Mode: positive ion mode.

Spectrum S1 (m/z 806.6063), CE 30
97.0658		486 <C6H9O+>
102.0172		555
184.0730		999 <C5H15NO4P+>
198.0791		507
203.0126		523
302.7942		693
387.2888		548
579.3188		492
725.0682		598
Which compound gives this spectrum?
The ion is best explained as C47H85NO7P+. Retention 933 s.

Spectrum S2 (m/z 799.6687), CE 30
86.0969		35
184.0731		999 <C5H15NO4P+>
302.7946		37
What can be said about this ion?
C46H92N2O6P+; most likely C46H91N2O6P as [M+H]+. No structure assigned. Class: Sphingolipids. Retention 934 s.

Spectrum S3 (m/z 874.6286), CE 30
62.0139		300
89.0295		466
95.0857		588 <C7H11+>
184.0730		999 <C5H15NO4P+>
218.7472		344
239.0892		321
302.7968		519
325.3318		328
431.0733		335
441.6969		302
474.1238		340
675.9993		351
Best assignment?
The ion is best explained as C51H89NO8P+. Retention 937 s.

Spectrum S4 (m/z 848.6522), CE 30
66.9012		19
86.0967		33
184.0731		999 <C5H15NO4P+>
302.7827		70
302.8033		44
314.7224		21
453.9628		24
454.8498		22
491.7025		23
510.2381		21
568.6893		23
698.8115		24
701.9676		31
732.1522		22
Annotation?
[M+H]+ of PC O-42:6, C50H90NO7P (rule-based lipid annotation). Retention 940 s.

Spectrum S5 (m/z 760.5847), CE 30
58.9368		11
74.0970		14
86.0968		46 <C5H12N+>
124.9999		16
184.0731		999 <C5H15NO4P+>
197.0145		15
302.7899		37
384.3254		50
401.3519		21
505.0452		15
518.9490		15
What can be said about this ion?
PC 34:1, C42H82NO8P, [M+H]+; phosphatidylcholine by its class-specific fragments. Retention 936 s.

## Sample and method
Mass spectrometer: Thermo Q Exactive HF-X Orbitrap
Run type: pooled QC
Method: data-dependent MS2, positive mode
Sample: chromatography: Reversed phase; Thermo Accucore C30 (150 x 2.1mm,2.6um); material: Hep3B Cells
Title: Hep3B PNPLA3 wild type and PNPLA3(I148M) lipidomics
Accession: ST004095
